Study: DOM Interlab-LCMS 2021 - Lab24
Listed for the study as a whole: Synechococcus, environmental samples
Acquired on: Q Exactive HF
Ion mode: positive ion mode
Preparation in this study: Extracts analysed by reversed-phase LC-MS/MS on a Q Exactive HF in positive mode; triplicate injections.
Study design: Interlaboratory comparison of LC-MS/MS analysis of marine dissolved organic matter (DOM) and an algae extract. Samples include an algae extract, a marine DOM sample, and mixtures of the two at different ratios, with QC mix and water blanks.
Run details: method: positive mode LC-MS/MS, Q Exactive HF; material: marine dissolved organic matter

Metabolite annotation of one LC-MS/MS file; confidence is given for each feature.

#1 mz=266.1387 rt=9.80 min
peak_mz:248.128 h:1000 ann:C14H18NO3+ (loss of H2O)
peak_mz:266.139 h:380 ann:precursor
peak_mz:248.092 h:141
peak_mz:234.112 h:62 ann:C13H16NO3+ (loss of CH4O)
peak_mz:220.096 h:53 ann:C12H14NO3+ (loss of C2H6O)
peak_mz:234.077 h:49
peak_mz:206.081 h:43 ann:C11H12NO3+ (loss of C3H8O)
peak_mz:248.055 h:25
peak_mz:234.040 h:23
peak_mz:188.071 h:21
Call: The ion is C14H20NO4+. Confidence 1.00.

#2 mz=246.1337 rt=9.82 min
peak_mz:211.097 h:1000 ann:C11H15O4+ (loss of H2O + NH3)
peak_mz:229.107 h:647 ann:C11H17O5+ (loss of NH3)
peak_mz:193.086 h:374 ann:C11H13O3+ (loss of 2 H2O + NH3)
peak_mz:165.091 h:309 ann:C10H13O2+ (loss of CH7NO3)
peak_mz:151.076 h:279 ann:C9H11O2+ (loss of C2H9NO3)
peak_mz:169.086 h:253 ann:C9H13O3+ (loss of C2H7NO2)
peak_mz:183.102 h:164 ann:C10H15O3+ (loss of CH5NO2)
peak_mz:228.102 h:123
peak_mz:197.081 h:103 ann:C10H13O4+ (loss of CH7NO)
peak_mz:200.038 h:97
peak_mz:215.092 h:86 ann:C10H15O5+ (loss of CH5N)
peak_mz:179.070 h:86 ann:C10H11O3+ (loss of CH9NO2)
peak_mz:218.081 h:83
peak_mz:228.065 h:76
peak_mz:111.044 h:72 ann:C6H7O2+
peak_mz:229.071 h:70
peak_mz:202.086 h:69
peak_mz:228.123 h:67 ann:C11H18NO4+ (loss of H2O)
peak_mz:153.054 h:65 ann:C8H9O3+ (loss of C3H11NO2)
peak_mz:186.092 h:63
peak_mz:115.039 h:63 ann:C5H7O3+
peak_mz:142.086 h:62
Call: Ion C11H20NO5+, likely [M+NH4]+ of C11H16O5; structure open. Confidence 0.96.

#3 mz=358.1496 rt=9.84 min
peak_mz:323.113 h:1000 ann:C16H19O7+ (loss of H2O + NH3)
peak_mz:341.124 h:802 ann:C16H21O8+ (loss of NH3)
peak_mz:305.102 h:503 ann:C16H17O6+ (loss of 2 H2O + NH3)
peak_mz:358.145 h:458
peak_mz:277.108 h:428 ann:C15H17O5+ (loss of CH7NO3)
peak_mz:295.118 h:391 ann:C15H19O6+ (loss of CH5NO2)
peak_mz:340.139 h:373 ann:C16H22NO7+ (loss of H2O)
peak_mz:326.123 h:339 ann:C15H20NO7+ (loss of CH4O)
peak_mz:308.114 h:277 ann:C15H18NO6+ (loss of CH6O2)
peak_mz:340.103 h:270
peak_mz:263.092 h:241 ann:C14H15O5+ (loss of C2H9NO3)
peak_mz:312.108 h:229 ann:C14H18NO7+ (loss of C2H6O)
peak_mz:249.112 h:215 ann:C14H17O4+
peak_mz:182.081 h:211 ann:C9H12NO3+
peak_mz:340.175 h:210
peak_mz:231.102 h:206 ann:C14H15O3+
peak_mz:322.126 h:195
peak_mz:326.088 h:186
peak_mz:119.086 h:180 ann:C9H11+
peak_mz:175.111 h:176 ann:C12H15O+
peak_mz:173.096 h:176 ann:C12H13O+
peak_mz:284.111 h:174
Call: The ion is C16H24NO8+. Confidence 0.99.
